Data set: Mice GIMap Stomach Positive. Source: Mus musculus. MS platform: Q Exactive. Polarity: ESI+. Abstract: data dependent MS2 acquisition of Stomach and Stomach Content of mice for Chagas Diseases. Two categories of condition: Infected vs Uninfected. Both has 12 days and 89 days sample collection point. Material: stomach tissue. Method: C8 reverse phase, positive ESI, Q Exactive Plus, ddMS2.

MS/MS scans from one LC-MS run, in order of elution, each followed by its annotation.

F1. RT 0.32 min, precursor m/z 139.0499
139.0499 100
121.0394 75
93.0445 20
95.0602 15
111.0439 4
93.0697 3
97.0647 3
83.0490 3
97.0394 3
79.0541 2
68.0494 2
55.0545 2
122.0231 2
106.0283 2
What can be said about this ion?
C6H6N2O2, seen as [M+H]+. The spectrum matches Urocanic acid, O=C(O)C=Cc1cnc[nH]1 (MSI level 2).
Peak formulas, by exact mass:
  68.0494 C4H6N+
  93.0445 C5H5N2+
  95.0602 C5H7N2+
  97.0394 C4H5N2O+
  121.0394 C6H5N2O+
  139.0499 C6H7N2O2+ (precursor)

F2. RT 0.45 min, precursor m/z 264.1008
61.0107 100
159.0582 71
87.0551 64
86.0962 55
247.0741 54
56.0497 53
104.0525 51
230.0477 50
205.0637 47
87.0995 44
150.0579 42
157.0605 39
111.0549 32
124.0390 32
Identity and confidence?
Ion C9H18N3O4S+, likely [M+H]+ of C9H17N3O4S; structure open. Estimated probability 0.98.
Candidates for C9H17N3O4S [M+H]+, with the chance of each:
  Asn-Met, CSCCC(NC(=O)C(N)CC(N)=O)C(=O)O (47%)
  something else (53%)
Peak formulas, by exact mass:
  56.0497 C3H6N+
  61.0107 C2H5S+
  86.0962 C5H12N+
  87.0551 C3H7N2O+
  104.0525 C4H10NS+
  111.0549 C5H7N2O+
  124.0390 C6H6NO2+
  150.0579 C5H12NO2S+
  157.0605 C6H9N2O3+
  159.0582 C6H11N2OS+
  205.0637 C7H13N2O3S+
  247.0741 C9H15N2O4S+

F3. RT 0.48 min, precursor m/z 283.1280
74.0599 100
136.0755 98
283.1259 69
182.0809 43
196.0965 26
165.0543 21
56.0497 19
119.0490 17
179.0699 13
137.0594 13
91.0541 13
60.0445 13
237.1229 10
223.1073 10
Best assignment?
Level 3: related to the [M+H]+ ion of H-Thr-Phe-OH, CC(O)C(N)C(=O)NC(Cc1ccccc1)C(=O)O, with +O (+15.9949 Da). Ion C13H19N2O5+, neutral C13H18N2O5. The formula is firmer than the structure.
Peak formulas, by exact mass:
  56.0497 C3H6N+
  74.0599 C3H8NO+
  91.0541 C7H7+
  136.0755 C8H10NO+
  137.0594 C8H9O2+
  165.0543 C9H9O3+
  179.0699 C10H11O3+
  182.0809 C9H12NO3+
  223.1073 C11H15N2O3+
  237.1229 C12H17N2O3+
  283.1259 C13H19N2O5+ (precursor)

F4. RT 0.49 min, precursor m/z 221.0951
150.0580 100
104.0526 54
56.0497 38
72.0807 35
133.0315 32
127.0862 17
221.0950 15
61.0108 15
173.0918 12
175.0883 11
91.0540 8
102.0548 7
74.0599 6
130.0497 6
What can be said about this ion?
Composition C8H17N2O3S+; not identified further. Estimated probability 1.00.
Peak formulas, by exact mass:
  56.0497 C3H6N+
  61.0108 C2H5S+
  72.0807 C4H10N+
  74.0599 C3H8NO+
  91.0540 C7H7+
  102.0548 C4H8NO2+
  104.0526 C4H10NS+
  127.0862 C6H11N2O+
  130.0497 C5H8NO3+
  133.0315 C5H9O2S+
  150.0580 C5H12NO2S+
  173.0918 C7H13N2O3+
  221.0950 C8H17N2O3S+ (precursor)

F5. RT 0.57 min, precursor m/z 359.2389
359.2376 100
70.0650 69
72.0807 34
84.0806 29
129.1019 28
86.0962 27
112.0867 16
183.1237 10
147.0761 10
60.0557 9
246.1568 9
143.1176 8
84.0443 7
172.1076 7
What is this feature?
Ion C15H31N6O4+, likely [M+H]+ of C15H30N6O4; structure open. Class: Polypeptides. Estimated probability 0.95.
Peak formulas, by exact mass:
  70.0650 C4H8N+
  72.0807 C4H10N+
  84.0443 C4H6NO+
  84.0806 C5H10N+
  86.0962 C5H12N+
  112.0867 C5H10N3+
  129.1019 C6H13N2O+
  143.1176 C7H15N2O+
  147.0761 C5H11N2O3+
  172.1076 C7H14N3O2+
  183.1237 C8H15N4O+
  359.2376 C15H31N6O4+ (precursor)
